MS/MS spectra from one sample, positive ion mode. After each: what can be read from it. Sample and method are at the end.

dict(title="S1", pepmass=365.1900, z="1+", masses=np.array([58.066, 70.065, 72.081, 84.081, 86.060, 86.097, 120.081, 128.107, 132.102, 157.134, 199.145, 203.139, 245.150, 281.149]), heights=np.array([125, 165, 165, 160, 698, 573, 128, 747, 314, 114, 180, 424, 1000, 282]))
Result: Likely formula C15H28N2O8 ([M+H]+, ion C15H29N2O8+). Class: Carboxylic acids and derivatives. (p = 0.93). RT = 1.0 min.
Peak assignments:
- m/z 281.149 C14H21N2O4+ (loss of CH8O4)
- m/z 245.150 C11H21N2O4+ (loss of C4H8O4)
- m/z 203.139 C9H19N2O3+ (loss of C6H10O5)
- m/z 199.145 C10H19N2O2+ (loss of C5H10O6)
- m/z 157.134 C8H17N2O+
- m/z 132.102 C6H14NO2+
- m/z 128.107 C7H14NO+
- m/z 120.081 C8H10N+
- m/z 86.097 C5H12N+
- m/z 86.060 C4H8NO+
- m/z 84.081 C5H10N+
- m/z 72.081 C4H10N+
- m/z 70.065 C4H8N+
- m/z 58.066 C3H8N+

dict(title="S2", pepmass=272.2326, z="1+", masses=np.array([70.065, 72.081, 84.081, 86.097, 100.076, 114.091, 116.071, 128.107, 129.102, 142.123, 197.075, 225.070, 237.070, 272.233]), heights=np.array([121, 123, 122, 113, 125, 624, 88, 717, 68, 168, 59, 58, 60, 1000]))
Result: The ion is C14H30N3O2+. (p = 0.98). RT = 1.1 min.
Peak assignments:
- m/z 272.233 precursor
- m/z 142.123 C8H16NO+ (loss of C6H14N2O)
- m/z 129.102 C6H13N2O+ (loss of C8H17NO)
- m/z 128.107 C7H14NO+ (loss of C7H16N2O)
- m/z 116.071 C5H10NO2+ (loss of C9H20N2)
- m/z 114.091 C6H12NO+ (loss of C8H18N2O)
- m/z 100.076 C5H10NO+ (loss of C9H20N2O)
- m/z 86.097 C5H12N+ (loss of C9H18N2O2)
- m/z 84.081 C5H10N+ (loss of C9H20N2O2)
- m/z 72.081 C4H10N+
- m/z 70.065 C4H8N+

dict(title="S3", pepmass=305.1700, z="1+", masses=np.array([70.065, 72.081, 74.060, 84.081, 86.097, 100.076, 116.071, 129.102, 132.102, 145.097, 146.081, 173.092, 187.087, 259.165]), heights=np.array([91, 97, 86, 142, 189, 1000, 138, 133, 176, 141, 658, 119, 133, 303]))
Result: Likely formula C13H24N2O6 ([M+H]+, ion C13H25N2O6+). Class: Carboxylic acids and derivatives. (p = 0.96). RT = 1.1 min.
Structure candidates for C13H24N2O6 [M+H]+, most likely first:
- CCC(C)C(NC(=O)C(NC(C)C(=O)O)C(C)O)C(=O)O (in silico) 0.05
- CCC(C)C(NC(=O)C(C)NC(C(=O)O)C(C)O)C(=O)O (in silico) 0.05
- other 0.90
Peak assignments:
- m/z 259.165 C12H23N2O4+ (loss of CH2O2)
- m/z 187.087 C11H11N2O+ (loss of C2H14O5)
- m/z 173.092 C7H13N2O3+ (loss of C6H12O3)
- m/z 146.081 C6H12NO3+ (loss of C7H13NO3)
- m/z 145.097 C6H13N2O2+ (loss of C7H12O4)
- m/z 132.102 C6H14NO2+ (loss of C7H11NO4)
- m/z 129.102 C6H13N2O+ (loss of C7H12O5)
- m/z 116.071 C5H10NO2+ (loss of C8H15NO4)
- m/z 100.076 C5H10NO+
- m/z 86.097 C5H12N+
- m/z 84.081 C5H10N+
- m/z 74.060 C3H8NO+
- m/z 72.081 C4H10N+
- m/z 70.065 C4H8N+

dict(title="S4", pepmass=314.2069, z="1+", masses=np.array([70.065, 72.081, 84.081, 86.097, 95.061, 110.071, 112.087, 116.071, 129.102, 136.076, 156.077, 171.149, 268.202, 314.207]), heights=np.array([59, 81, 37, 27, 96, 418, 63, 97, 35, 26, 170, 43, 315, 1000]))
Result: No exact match. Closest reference: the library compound, CCCCCCCCC(=O)NC(Cc1c[nH]cn1)C(=O)O ([M+H]+ 296.1969), shifted by +18.0106 (+H2O). That gives C15H28N3O4+. Reads as water added: a hydrated form, or a less dehydrated ion of the same compound. Treat the relationship as a lead only. RT = 1.1 min.
Peak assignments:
- m/z 314.207 precursor
- m/z 268.202 C14H26N3O2+ (loss of CH2O2)
- m/z 156.077 C6H10N3O2+ (loss of C9H18O2)
- m/z 136.076 C8H10NO+ (loss of C7H18N2O3)
- m/z 129.102 C6H13N2O+ (loss of C9H15NO3)
- m/z 116.071 C5H10NO2+ (loss of C10H18N2O2)
- m/z 112.087 C5H10N3+
- m/z 110.071 C5H8N3+
- m/z 95.061 C5H7N2+
- m/z 86.097 C5H12N+
- m/z 84.081 C5H10N+
- m/z 72.081 C4H10N+
- m/z 70.065 C4H8N+

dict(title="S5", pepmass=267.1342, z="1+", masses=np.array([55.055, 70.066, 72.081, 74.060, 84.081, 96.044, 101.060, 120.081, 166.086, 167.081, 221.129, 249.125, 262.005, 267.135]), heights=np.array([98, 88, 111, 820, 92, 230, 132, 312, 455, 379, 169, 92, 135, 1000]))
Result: C13H18N2O4, [M+H]+: H-Thr-Phe-OH or an isomer (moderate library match). CC(O)C(N)C(=O)NC(Cc1ccccc1)C(=O)O. RT = 1.1 min.
Peak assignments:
- m/z 267.135 precursor
- m/z 249.125 C13H17N2O3+ (loss of H2O)
- m/z 221.129 C12H17N2O2+ (loss of CH2O2)
- m/z 166.086 C9H12NO2+ (loss of C4H7NO2)
- m/z 120.081 C8H10N+ (loss of C5H9NO4)
- m/z 96.044 C5H6NO+ (loss of C8H13NO3)
- m/z 84.081 C5H10N+ (loss of C8H9NO4)
- m/z 74.060 C3H8NO+ (loss of C10H11NO3)
- m/z 72.081 C4H10N+ (loss of C9H9NO4)
- m/z 70.066 C4H8N+ (loss of C9H11NO4)

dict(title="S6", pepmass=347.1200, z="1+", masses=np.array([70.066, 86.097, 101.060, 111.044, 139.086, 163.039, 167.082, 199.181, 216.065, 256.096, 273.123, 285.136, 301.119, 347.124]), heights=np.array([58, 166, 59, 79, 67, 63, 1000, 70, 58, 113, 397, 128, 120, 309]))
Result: Likely formula C17H18N2O6 ([M+H]+, ion C17H19N2O6+). (p = 0.92). RT = 1.2 min.
Peak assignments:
- m/z 347.124 precursor
- m/z 301.119 C16H17N2O4+ (loss of CH2O2)
- m/z 273.123 C15H17N2O3+ (loss of C2H2O3)
- m/z 256.096 C15H14NO3+ (loss of C2H5NO3)
- m/z 216.065 C12H10NO3+ (loss of C5H9NO3)
- m/z 167.082 C8H11N2O2+ (loss of C9H8O4)
- m/z 163.039 C9H7O3+ (loss of C8H12N2O3)
- m/z 139.086 C7H11N2O+
- m/z 111.044 C6H7O2+
- m/z 101.060 C5H9O2+
- m/z 86.097 C5H12N+
- m/z 70.066 C4H8N+

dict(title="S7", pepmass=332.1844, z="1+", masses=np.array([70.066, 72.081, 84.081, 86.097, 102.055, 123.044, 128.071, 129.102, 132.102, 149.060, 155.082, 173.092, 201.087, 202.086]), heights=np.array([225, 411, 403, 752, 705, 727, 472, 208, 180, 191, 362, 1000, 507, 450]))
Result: Likely formula C14H25N3O6 ([M+H]+, ion C14H26N3O6+). (p = 0.98). RT = 1.3 min.
Peak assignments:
- m/z 202.086 C12H12NO2+ (loss of C2H14N2O4)
- m/z 201.087 C8H13N2O4+ (loss of C6H13NO2)
- m/z 173.092 C7H13N2O3+ (loss of C7H13NO3)
- m/z 155.082 C7H11N2O2+ (loss of C7H15NO4)
- m/z 149.060 C9H9O2+ (loss of C5H17N3O4)
- m/z 132.102 C6H14NO2+
- m/z 129.102 C6H13N2O+
- m/z 128.071 C6H10NO2+
- m/z 123.044 C7H7O2+
- m/z 102.055 C4H8NO2+
- m/z 86.097 C5H12N+
- m/z 84.081 C5H10N+
- m/z 72.081 C4H10N+
- m/z 70.066 C4H8N+

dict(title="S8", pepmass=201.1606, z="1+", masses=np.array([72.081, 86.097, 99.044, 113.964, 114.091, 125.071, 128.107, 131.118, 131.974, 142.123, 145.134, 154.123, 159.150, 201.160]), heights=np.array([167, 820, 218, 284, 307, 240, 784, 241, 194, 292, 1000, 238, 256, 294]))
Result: Likely formula C10H20N2O2 ([M+H]+, ion C10H21N2O2+). Class: Carboxylic acids and derivatives. (p = 0.92). RT = 1.3 min.
Structure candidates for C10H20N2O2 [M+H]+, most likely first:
- CCC(=O)NCCCCCNC(C)=O (in silico) 0.12
- other 0.88
Peak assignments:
- m/z 201.160 precursor
- m/z 159.150 C8H19N2O+ (loss of C2H2O)
- m/z 154.123 C9H16NO+ (loss of CH5NO)
- m/z 145.134 C7H17N2O+ (loss of C3H4O)
- m/z 142.123 C8H16NO+ (loss of C2H5NO)
- m/z 131.118 C6H15N2O+ (loss of C4H6O)
- m/z 128.107 C7H14NO+ (loss of C3H7NO)
- m/z 114.091 C6H12NO+ (loss of C4H9NO)
- m/z 99.044 C5H7O2+ (loss of C5H14N2)
- m/z 86.097 C5H12N+ (loss of C5H9NO2)
- m/z 72.081 C4H10N+ (loss of C6H11NO2)

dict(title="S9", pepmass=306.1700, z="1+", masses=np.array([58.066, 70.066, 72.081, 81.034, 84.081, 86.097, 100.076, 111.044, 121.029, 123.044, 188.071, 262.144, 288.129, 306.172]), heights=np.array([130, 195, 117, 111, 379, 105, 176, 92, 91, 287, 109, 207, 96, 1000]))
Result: Likely formula C17H23NO4 ([M+H]+, ion C17H24NO4+). (p = 0.76). RT = 1.3 min.
Peak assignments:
- m/z 306.172 precursor
- m/z 262.144 C15H20NO3+ (loss of C2H4O)
- m/z 188.071 C11H10NO2+ (loss of C6H14O2)
- m/z 123.044 C7H7O2+ (loss of C10H17NO2)
- m/z 121.029 C7H5O2+ (loss of C10H19NO2)
- m/z 111.044 C6H7O2+ (loss of C11H17NO2)
- m/z 100.076 C5H10NO+
- m/z 86.097 C5H12N+
- m/z 84.081 C5H10N+
- m/z 81.034 C5H5O+
- m/z 72.081 C4H10N+
- m/z 70.066 C4H8N+
- m/z 58.066 C3H8N+

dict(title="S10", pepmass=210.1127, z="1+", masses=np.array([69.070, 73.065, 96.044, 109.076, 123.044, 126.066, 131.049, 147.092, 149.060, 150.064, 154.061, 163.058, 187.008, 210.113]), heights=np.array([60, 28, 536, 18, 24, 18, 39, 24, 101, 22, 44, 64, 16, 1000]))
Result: The ion is C11H16NO3+. (p = 0.99). RT = 1.4 min.
Peak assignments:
- m/z 210.113 precursor
- m/z 149.060 C9H9O2+ (loss of C2H7NO)
- m/z 131.049 C9H7O+ (loss of C2H9NO2)
- m/z 123.044 C7H7O2+ (loss of C4H9NO)
- m/z 96.044 C5H6NO+ (loss of C6H10O2)
- m/z 73.065 C4H9O+ (loss of C7H7NO2)
- m/z 69.070 C5H9+ (loss of C6H7NO3)

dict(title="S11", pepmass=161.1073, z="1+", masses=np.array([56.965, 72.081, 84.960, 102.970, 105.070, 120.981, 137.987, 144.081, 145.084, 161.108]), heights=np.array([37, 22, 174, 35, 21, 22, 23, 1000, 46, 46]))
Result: Likely formula C10H12N2 ([M+H]+, ion C10H13N2+). Class: Indoles and derivatives. (p = 0.94). RT = 1.4 min.
Structure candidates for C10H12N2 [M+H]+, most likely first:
- Tryptamine, NCCc1c[nH]c2ccccc12 0.36
- 1-(1H-indol-3-yl)ethanamine, CC(N)c1c[nH]c2ccccc12 0.03
- other 0.61
Peak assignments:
- m/z 161.108 precursor
- m/z 144.081 C10H10N+ (loss of NH3)

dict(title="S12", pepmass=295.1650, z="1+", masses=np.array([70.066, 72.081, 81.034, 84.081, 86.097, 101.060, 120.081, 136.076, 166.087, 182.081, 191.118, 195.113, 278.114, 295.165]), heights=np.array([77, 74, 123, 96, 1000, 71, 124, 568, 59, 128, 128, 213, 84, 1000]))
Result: H-Leu-Tyr-OH, CC(C)CC(N)C(=O)NC(Cc1ccc(O)cc1)C(=O)O or a close isomer (C15H22N2O4, [M+H]+). Class: Carboxylic acids and derivatives. (p = 0.93). RT = 1.4 min.
Structure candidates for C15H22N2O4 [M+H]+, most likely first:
- H-Leu-Tyr-OH, CC(C)CC(N)C(=O)NC(Cc1ccc(O)cc1)C(=O)O 0.44
- Ile-Tyr, CCC(C)C(N)C(=O)NC(Cc1ccc(O)cc1)C(=O)O 0.07
- other 0.49
Peak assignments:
- m/z 295.165 precursor
- m/z 195.113 C10H15N2O2+ (loss of C5H8O2)
- m/z 191.118 C11H15N2O+ (loss of C4H8O3)
- m/z 182.081 C9H12NO3+ (loss of C6H11NO)
- m/z 166.087 C9H12NO2+ (loss of C6H11NO2)
- m/z 136.076 C8H10NO+ (loss of C7H13NO3)
- m/z 120.081 C8H10N+ (loss of C7H13NO4)
- m/z 101.060 C5H9O2+ (loss of C10H14N2O2)
- m/z 86.097 C5H12N+
- m/z 84.081 C5H10N+
- m/z 81.034 C5H5O+
- m/z 72.081 C4H10N+
- m/z 70.066 C4H8N+

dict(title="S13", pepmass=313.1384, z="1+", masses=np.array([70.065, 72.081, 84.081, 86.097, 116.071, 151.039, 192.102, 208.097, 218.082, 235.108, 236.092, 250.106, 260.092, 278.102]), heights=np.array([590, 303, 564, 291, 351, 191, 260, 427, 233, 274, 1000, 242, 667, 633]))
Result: The ion is C14H21N2O6+. (p = 0.93). RT = 1.4 min.
Peak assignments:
- m/z 278.102 C14H16NO5+ (loss of H2O + NH3)
- m/z 260.092 C14H14NO4+ (loss of 2 H2O + NH3)
- m/z 250.106 C13H16NO4+ (loss of CH5NO2)
- m/z 236.092 C12H14NO4+ (loss of C2H7NO2)
- m/z 235.108 C12H15N2O3+ (loss of C2H6O3)
- m/z 218.082 C12H12NO3+ (loss of C2H9NO3)
- m/z 208.097 C11H14NO3+ (loss of C3H7NO3)
- m/z 192.102 C11H14NO2+ (loss of C3H7NO4)
- m/z 151.039 C8H7O3+ (loss of C6H14N2O3)
- m/z 116.071 C5H10NO2+ (loss of C9H11NO4)
- m/z 86.097 C5H12N+
- m/z 84.081 C5H10N+
- m/z 72.081 C4H10N+
- m/z 70.065 C4H8N+

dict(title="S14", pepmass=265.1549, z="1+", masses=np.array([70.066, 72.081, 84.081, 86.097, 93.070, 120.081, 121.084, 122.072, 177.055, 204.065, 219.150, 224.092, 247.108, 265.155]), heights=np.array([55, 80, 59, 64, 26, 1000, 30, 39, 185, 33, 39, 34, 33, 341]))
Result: Formula C14H20N2O3, ion [M+H]+. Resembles Phenylalanylvaline (C(=O)(O)C(NC(=O)C(N)Cc1ccccc1)C(C)C) but not peak for peak; possibly an isomer. Compound class: Organic acids and derivatives > Carboxylic acids and derivatives. RT = 1.5 min.
Peak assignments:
- m/z 265.155 precursor
- m/z 219.150 C13H19N2O+ (loss of CH2O2)
- m/z 120.081 C8H10N+ (loss of C6H11NO3)
- m/z 86.097 C5H12N+ (loss of C9H9NO3)
- m/z 84.081 C5H10N+ (loss of C9H11NO3)
- m/z 72.081 C4H10N+ (loss of C10H11NO3)
- m/z 70.066 C4H8N+ (loss of C10H13NO3)

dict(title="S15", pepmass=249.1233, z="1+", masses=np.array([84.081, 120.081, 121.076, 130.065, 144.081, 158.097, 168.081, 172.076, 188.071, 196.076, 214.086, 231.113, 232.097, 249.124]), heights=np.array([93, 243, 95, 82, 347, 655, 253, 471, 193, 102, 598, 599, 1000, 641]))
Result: The ion is C13H17N2O3+. (p = 0.94). RT = 1.5 min.
Structure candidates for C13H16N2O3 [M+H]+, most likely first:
- 2-amino-3-[2-(2-hydroxyethyl)-1H-indol-3-yl]propanoic acid, NC(Cc1c(CCO)[nH]c2ccccc12)C(=O)O 0.20
- other 0.80
Peak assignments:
- m/z 249.124 precursor
- m/z 232.097 C13H14NO3+ (loss of NH3)
- m/z 231.113 C13H15N2O2+ (loss of H2O)
- m/z 214.086 C13H12NO2+ (loss of H2O + NH3)
- m/z 196.076 C13H10NO+ (loss of 2 H2O + NH3)
- m/z 188.071 C11H10NO2+ (loss of C2H7NO)
- m/z 172.076 C11H10NO+ (loss of C2H7NO2)
- m/z 168.081 C12H10N+ (loss of CH7NO3)
- m/z 158.097 C11H12N+ (loss of C2H5NO3)
- m/z 144.081 C10H10N+ (loss of C3H7NO3)
- m/z 130.065 C9H8N+ (loss of C4H9NO3)
- m/z 121.076 C7H9N2+ (loss of C6H8O3)
- m/z 120.081 C8H10N+ (loss of C5H7NO3)
- m/z 84.081 C5H10N+ (loss of C8H7NO3)

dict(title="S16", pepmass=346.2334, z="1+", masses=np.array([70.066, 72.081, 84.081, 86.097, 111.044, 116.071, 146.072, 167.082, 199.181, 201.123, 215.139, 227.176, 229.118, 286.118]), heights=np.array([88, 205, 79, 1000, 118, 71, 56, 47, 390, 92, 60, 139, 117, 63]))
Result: Likely formula C16H31N3O5 ([M+H]+, ion C16H32N3O5+). Class: Polypeptides. (p = 0.95). RT = 1.5 min.
Peak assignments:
- m/z 229.118 C10H17N2O4+ (loss of C6H15NO)
- m/z 227.176 C12H23N2O2+ (loss of C4H9NO3)
- m/z 215.139 C10H19N2O3+ (loss of C6H13NO2)
- m/z 201.123 C9H17N2O3+ (loss of C7H15NO2)
- m/z 199.181 C11H23N2O+ (loss of C5H9NO4)
- m/z 167.082 C8H11N2O2+ (loss of C8H21NO3)
- m/z 146.072 C8H8N3+
- m/z 116.071 C5H10NO2+
- m/z 111.044 C6H7O2+
- m/z 86.097 C5H12N+
- m/z 84.081 C5H10N+
- m/z 72.081 C4H10N+
- m/z 70.066 C4H8N+

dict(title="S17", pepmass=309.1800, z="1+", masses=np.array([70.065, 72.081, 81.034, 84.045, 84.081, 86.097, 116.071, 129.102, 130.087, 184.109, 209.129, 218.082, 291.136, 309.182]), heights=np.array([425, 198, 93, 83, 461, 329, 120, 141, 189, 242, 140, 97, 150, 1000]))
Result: The ion is C16H25N2O4+. (p = 0.97). RT = 1.5 min.
Peak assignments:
- m/z 309.182 precursor
- m/z 209.129 C11H17N2O2+ (loss of C5H8O2)
- m/z 130.087 C6H12NO2+ (loss of C10H13NO2)
- m/z 129.102 C6H13N2O+ (loss of C10H12O3)
- m/z 116.071 C5H10NO2+ (loss of C11H15NO2)
- m/z 86.097 C5H12N+
- m/z 84.081 C5H10N+
- m/z 84.045 C4H6NO+
- m/z 81.034 C5H5O+
- m/z 72.081 C4H10N+
- m/z 70.065 C4H8N+

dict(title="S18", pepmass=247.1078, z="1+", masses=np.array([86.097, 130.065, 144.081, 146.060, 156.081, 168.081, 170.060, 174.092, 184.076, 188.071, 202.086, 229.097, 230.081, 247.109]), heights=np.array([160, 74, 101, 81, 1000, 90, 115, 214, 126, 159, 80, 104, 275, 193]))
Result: Likely formula C13H14N2O3 ([M+H]+, ion C13H15N2O3+). (p = 0.95). RT = 1.5 min.
Structure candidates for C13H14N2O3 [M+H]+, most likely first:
- O=C(O)C1Cc2c([nH]c3ccccc23)C(CO)N1 0.43
- 2-amino-5-(1H-indol-3-yl)-4-oxopentanoic acid, NC(CC(=O)Cc1c[nH]c2ccccc12)C(=O)O 0.04
- other 0.53
Peak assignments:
- m/z 247.109 precursor
- m/z 230.081 C13H12NO3+ (loss of NH3)
- m/z 229.097 C13H13N2O2+ (loss of H2O)
- m/z 202.086 C12H12NO2+ (loss of CH3NO)
- m/z 188.071 C11H10NO2+ (loss of C2H5NO)
- m/z 184.076 C12H10NO+ (loss of CH5NO2)
- m/z 174.092 C11H12NO+ (loss of C2H3NO2)
- m/z 170.060 C11H8NO+ (loss of C2H7NO2)
- m/z 168.081 C12H10N+ (loss of CH5NO3)
- m/z 156.081 C11H10N+ (loss of C2H5NO3)
- m/z 146.060 C9H8NO+ (loss of C4H7NO2)
- m/z 144.081 C10H10N+ (loss of C3H5NO3)
- m/z 130.065 C9H8N+ (loss of C4H7NO3)

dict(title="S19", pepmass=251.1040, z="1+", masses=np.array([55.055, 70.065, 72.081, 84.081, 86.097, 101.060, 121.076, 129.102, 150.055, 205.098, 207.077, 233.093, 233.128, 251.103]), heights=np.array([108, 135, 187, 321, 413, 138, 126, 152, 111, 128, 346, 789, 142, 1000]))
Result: The ion is C12H15N2O4+. (p = 0.99). RT = 1.5 min.
Peak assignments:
- m/z 251.103 precursor
- m/z 233.093 C12H13N2O3+ (loss of H2O)
- m/z 207.077 C10H11N2O3+ (loss of C2H4O)
- m/z 205.098 C11H13N2O2+ (loss of CH2O2)
- m/z 150.055 C8H8NO2+ (loss of C4H7NO2)
- m/z 121.076 C7H9N2+ (loss of C5H6O4)
- m/z 101.060 C5H9O2+ (loss of C7H6N2O2)
- m/z 84.081 C5H10N+ (loss of C7H5NO4)
- m/z 72.081 C4H10N+ (loss of C8H5NO4)
- m/z 70.065 C4H8N+ (loss of C8H7NO4)
- m/z 55.055 C4H7+ (loss of C8H8N2O4)

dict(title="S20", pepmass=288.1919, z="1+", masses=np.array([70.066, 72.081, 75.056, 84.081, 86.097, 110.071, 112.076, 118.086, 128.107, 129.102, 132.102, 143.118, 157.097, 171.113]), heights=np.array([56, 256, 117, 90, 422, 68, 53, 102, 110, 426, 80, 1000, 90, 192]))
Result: Likely formula C13H25N3O4 ([M+H]+, ion C13H26N3O4+). (p = 0.97). RT = 1.7 min.
Structure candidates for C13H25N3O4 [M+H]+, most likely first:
- Gly-Ile-Val, CCC(C)C(NC(=O)CN)C(=O)NC(C(=O)O)C(C)C 0.23
- Gly-Leu-Val, CC(C)CC(NC(=O)CN)C(=O)NC(C(=O)O)C(C)C 0.07
- other 0.70
Peak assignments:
- m/z 171.113 C8H15N2O2+ (loss of C5H11NO2)
- m/z 157.097 C7H13N2O2+ (loss of C6H13NO2)
- m/z 143.118 C7H15N2O+ (loss of C6H11NO3)
- m/z 132.102 C6H14NO2+ (loss of C7H12N2O2)
- m/z 129.102 C6H13N2O+ (loss of C7H13NO3)
- m/z 128.107 C7H14NO+ (loss of C6H12N2O3)
- m/z 118.086 C5H12NO2+ (loss of C8H14N2O2)
- m/z 112.076 C6H10NO+ (loss of C7H16N2O3)
- m/z 110.071 C5H8N3+ (loss of C8H18O4)
- m/z 86.097 C5H12N+
- m/z 84.081 C5H10N+
- m/z 75.056 C2H7N2O+
- m/z 72.081 C4H10N+
- m/z 70.066 C4H8N+

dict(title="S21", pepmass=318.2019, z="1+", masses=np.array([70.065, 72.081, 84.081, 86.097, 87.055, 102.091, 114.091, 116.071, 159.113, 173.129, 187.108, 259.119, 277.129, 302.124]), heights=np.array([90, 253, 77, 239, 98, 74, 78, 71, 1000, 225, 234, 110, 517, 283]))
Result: Likely formula C14H27N3O5 ([M+H]+, ion C14H28N3O5+). Class: Carboxylic acids and derivatives. (p = 0.96). RT = 1.7 min.
Structure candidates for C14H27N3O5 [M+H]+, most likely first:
- Ser-Val-Leu, CC(C)CC(NC(=O)C(NC(=O)C(N)CO)C(C)C)C(=O)O 0.06
- Ser-Val-Ile, CCC(C)C(NC(=O)C(NC(=O)C(N)CO)C(C)C)C(=O)O 0.06
- other 0.88
Peak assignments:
- m/z 187.108 C8H15N2O3+ (loss of C6H13NO2)
- m/z 173.129 C8H17N2O2+ (loss of C6H11NO3)
- m/z 159.113 C7H15N2O2+ (loss of C7H13NO3)
- m/z 116.071 C5H10NO2+
- m/z 114.091 C6H12NO+
- m/z 102.091 C5H12NO+
- m/z 87.055 C3H7N2O+
- m/z 86.097 C5H12N+
- m/z 84.081 C5H10N+
- m/z 72.081 C4H10N+
- m/z 70.065 C4H8N+

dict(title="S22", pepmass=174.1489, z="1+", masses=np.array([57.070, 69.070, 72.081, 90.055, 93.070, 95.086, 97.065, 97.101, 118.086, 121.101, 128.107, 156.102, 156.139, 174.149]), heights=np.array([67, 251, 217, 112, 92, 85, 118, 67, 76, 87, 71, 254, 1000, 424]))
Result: The ion is C9H20NO2+. (p = 1.00). RT = 1.8 min.
Peak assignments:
- m/z 174.149 precursor
- m/z 156.139 C9H18NO+ (loss of H2O)
- m/z 128.107 C7H14NO+ (loss of C2H6O)
- m/z 118.086 C5H12NO2+ (loss of C4H8)
- m/z 97.101 C7H13+ (loss of C2H7NO2)
- m/z 97.065 C6H9O+ (loss of C3H11NO)
- m/z 95.086 C7H11+ (loss of C2H9NO2)
- m/z 93.070 C7H9+ (loss of C2H11NO2)
- m/z 90.055 C3H8NO2+ (loss of C6H12)
- m/z 72.081 C4H10N+ (loss of C5H10O2)
- m/z 69.070 C5H9+ (loss of C4H11NO2)
- m/z 57.070 C4H9+ (loss of C5H11NO2)

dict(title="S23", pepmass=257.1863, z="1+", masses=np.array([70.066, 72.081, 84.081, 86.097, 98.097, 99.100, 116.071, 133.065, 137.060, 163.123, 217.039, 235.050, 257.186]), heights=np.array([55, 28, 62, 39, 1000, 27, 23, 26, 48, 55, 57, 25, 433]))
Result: Likely formula C13H24N2O3 ([M+H]+, ion C13H25N2O3+). Class: Carboxylic acids and derivatives. (p = 0.95). RT = 1.8 min.
Peak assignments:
- m/z 257.186 precursor
- m/z 163.123 C10H15N2+ (loss of C3H10O3)
- m/z 137.060 C8H9O2+ (loss of C5H16N2O)
- m/z 98.097 C6H12N+ (loss of C7H13NO3)
- m/z 84.081 C5H10N+ (loss of C8H15NO3)
- m/z 70.066 C4H8N+ (loss of C9H17NO3)

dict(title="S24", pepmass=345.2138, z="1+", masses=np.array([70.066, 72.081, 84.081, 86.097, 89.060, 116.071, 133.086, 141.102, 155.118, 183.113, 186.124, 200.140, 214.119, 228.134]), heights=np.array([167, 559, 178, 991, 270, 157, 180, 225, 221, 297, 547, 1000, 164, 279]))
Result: Likely formula C15H28N4O5 ([M+H]+, ion C15H29N4O5+). (p = 0.98). RT = 1.8 min.
Peak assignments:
- m/z 228.134 C10H18N3O3+ (loss of C5H11NO2)
- m/z 214.119 C9H16N3O3+ (loss of C6H13NO2)
- m/z 200.140 C9H18N3O2+ (loss of C6H11NO3)
- m/z 186.124 C8H16N3O2+ (loss of C7H13NO3)
- m/z 183.113 C9H15N2O2+ (loss of C6H14N2O3)
- m/z 155.118 C8H15N2O+ (loss of C7H14N2O4)
- m/z 141.102 C7H13N2O+
- m/z 133.086 C6H13O3+
- m/z 116.071 C5H10NO2+
- m/z 89.060 C4H9O2+
- m/z 86.097 C5H12N+
- m/z 84.081 C5H10N+
- m/z 72.081 C4H10N+
- m/z 70.066 C4H8N+

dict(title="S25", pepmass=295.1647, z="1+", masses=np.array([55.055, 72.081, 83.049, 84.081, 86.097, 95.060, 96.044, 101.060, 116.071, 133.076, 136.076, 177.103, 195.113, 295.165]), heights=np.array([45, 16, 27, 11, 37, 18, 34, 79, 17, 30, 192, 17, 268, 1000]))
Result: The ion is C15H23N2O4+. (p = 1.00). RT = 1.8 min.
Peak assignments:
- m/z 295.165 precursor
- m/z 195.113 C10H15N2O2+ (loss of C5H8O2)
- m/z 177.103 C10H13N2O+ (loss of C5H10O3)
- m/z 136.076 C8H10NO+ (loss of C7H13NO3)
- m/z 133.076 C8H9N2+ (loss of C7H14O4)
- m/z 116.071 C5H10NO2+ (loss of C10H13NO2)
- m/z 101.060 C5H9O2+ (loss of C10H14N2O2)
- m/z 96.044 C5H6NO+ (loss of C10H17NO3)
- m/z 95.060 C5H7N2+
- m/z 86.097 C5H12N+
- m/z 84.081 C5H10N+
- m/z 83.049 C5H7O+
- m/z 72.081 C4H10N+
- m/z 55.055 C4H7+

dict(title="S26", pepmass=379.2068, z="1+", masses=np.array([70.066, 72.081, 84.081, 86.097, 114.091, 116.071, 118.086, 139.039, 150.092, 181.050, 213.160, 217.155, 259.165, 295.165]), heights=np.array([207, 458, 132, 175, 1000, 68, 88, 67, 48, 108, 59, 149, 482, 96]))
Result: Likely formula C16H30N2O8 ([M+H]+, ion C16H31N2O8+). Class: Carboxylic acids and derivatives. (p = 0.96). RT = 1.8 min.
Peak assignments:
- m/z 295.165 C15H23N2O4+ (loss of CH8O4)
- m/z 259.165 C12H23N2O4+ (loss of C4H8O4)
- m/z 217.155 C10H21N2O3+ (loss of C6H10O5)
- m/z 213.160 C11H21N2O2+ (loss of C5H10O6)
- m/z 181.050 C9H9O4+ (loss of C7H22N2O4)
- m/z 150.092 C9H12NO+
- m/z 139.039 C7H7O3+
- m/z 118.086 C5H12NO2+
- m/z 116.071 C5H10NO2+
- m/z 114.091 C6H12NO+
- m/z 86.097 C5H12N+
- m/z 84.081 C5H10N+
- m/z 72.081 C4H10N+
- m/z 70.066 C4H8N+

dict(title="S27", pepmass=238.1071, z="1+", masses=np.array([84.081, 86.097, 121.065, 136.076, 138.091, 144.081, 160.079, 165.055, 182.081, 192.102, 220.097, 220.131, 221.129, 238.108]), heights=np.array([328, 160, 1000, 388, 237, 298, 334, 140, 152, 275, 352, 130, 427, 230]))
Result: Likely formula C12H15NO4 ([M+H]+, ion C12H16NO4+). (p = 0.98). RT = 1.8 min.
Structure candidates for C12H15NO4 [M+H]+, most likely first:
- 3-(4-hydroxyphenyl)-2-(propanoylamino)propanoic acid, CCC(=O)NC(Cc1ccc(O)cc1)C(=O)O 0.08
- 4-[2-(4-hydroxyphenyl)ethylamino]-4-oxobutanoic acid, O=C(O)CCC(=O)NCCc1ccc(O)cc1 0.06
- other 0.86
Peak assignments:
- m/z 238.108 precursor
- m/z 220.097 C12H14NO3+ (loss of H2O)
- m/z 192.102 C11H14NO2+ (loss of CH2O2)
- m/z 182.081 C9H12NO3+ (loss of C3H4O)
- m/z 165.055 C9H9O3+ (loss of C3H7NO)
- m/z 144.081 C10H10N+ (loss of C2H6O4)
- m/z 138.091 C8H12NO+ (loss of C4H4O3)
- m/z 136.076 C8H10NO+ (loss of C4H6O3)
- m/z 121.065 C8H9O+ (loss of C4H7NO3)
- m/z 86.097 C5H12N+ (loss of C7H4O4)
- m/z 84.081 C5H10N+ (loss of C7H6O4)

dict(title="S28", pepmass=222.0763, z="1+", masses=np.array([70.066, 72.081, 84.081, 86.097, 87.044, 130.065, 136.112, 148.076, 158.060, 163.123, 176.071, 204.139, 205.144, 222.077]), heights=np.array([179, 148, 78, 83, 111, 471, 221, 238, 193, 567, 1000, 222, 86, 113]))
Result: Likely formula C11H11NO4 ([M+H]+, ion C11H12NO4+). (p = 0.97). RT = 1.8 min.
Peak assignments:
- m/z 222.077 precursor
- m/z 176.071 C10H10NO2+ (loss of CH2O2)
- m/z 158.060 C10H8NO+ (loss of CH2O2 + H2O)
- m/z 148.076 C9H10NO+ (loss of C2H2O3)
- m/z 130.065 C9H8N+ (loss of C2H4O4)
- m/z 87.044 C4H7O2+ (loss of C7H5NO2)
- m/z 70.066 C4H8N+ (loss of C7H4O4)

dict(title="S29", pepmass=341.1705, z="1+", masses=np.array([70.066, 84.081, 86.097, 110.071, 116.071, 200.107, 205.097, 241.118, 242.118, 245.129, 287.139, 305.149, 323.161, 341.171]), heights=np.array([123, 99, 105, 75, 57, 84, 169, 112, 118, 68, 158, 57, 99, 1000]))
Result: The ion is C16H25N2O6+. (p = 0.93). RT = 1.8 min.
Structure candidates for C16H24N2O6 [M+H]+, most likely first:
- Miridesap, O=C(O)C1CCCN1C(=O)CCCCC(=O)N1CCCC1C(=O)O 0.11
- other 0.89
Peak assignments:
- m/z 341.171 precursor
- m/z 323.161 C16H23N2O5+ (loss of H2O)
- m/z 305.149 C16H21N2O4+ (loss of 2 H2O)
- m/z 287.139 C16H19N2O3+ (loss of 3 H2O)
- m/z 245.129 C14H17N2O2+ (loss of C2H8O4)
- m/z 242.118 C15H16NO2+ (loss of CH9NO4)
- m/z 241.118 C11H17N2O4+ (loss of C5H8O2)
- m/z 205.097 C11H13N2O2+ (loss of C5H12O4)
- m/z 200.107 C13H14NO+ (loss of C3H11NO5)
- m/z 116.071 C5H10NO2+
- m/z 86.097 C5H12N+
- m/z 84.081 C5H10N+
- m/z 70.066 C4H8N+

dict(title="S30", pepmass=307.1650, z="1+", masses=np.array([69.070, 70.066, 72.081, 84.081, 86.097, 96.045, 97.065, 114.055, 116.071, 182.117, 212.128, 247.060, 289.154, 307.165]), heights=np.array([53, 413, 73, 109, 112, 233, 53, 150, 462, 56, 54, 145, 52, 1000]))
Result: The ion is C16H23N2O4+. Class: Carboxylic acids and derivatives. (p = 0.94). RT = 1.9 min.
Peak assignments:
- m/z 307.165 precursor
- m/z 289.154 C16H21N2O3+ (loss of H2O)
- m/z 212.128 C11H18NO3+ (loss of C5H5NO)
- m/z 182.117 C10H16NO2+ (loss of C6H7NO2)
- m/z 116.071 C5H10NO2+ (loss of C11H13NO2)
- m/z 114.055 C5H8NO2+ (loss of C11H15NO2)
- m/z 97.065 C6H9O+
- m/z 96.045 C5H6NO+
- m/z 86.097 C5H12N+
- m/z 84.081 C5H10N+
- m/z 72.081 C4H10N+
- m/z 70.066 C4H8N+
- m/z 69.070 C5H9+

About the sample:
Sample origin: Homo sapiens
Mass spectrometer: Q Exactive
Clinical group: healthy
Extract: ethanol-water (9:1)
Material: feces
Method: C18 positive ESI, Q Exactive
Title: Amerindians UrbanizationGradient
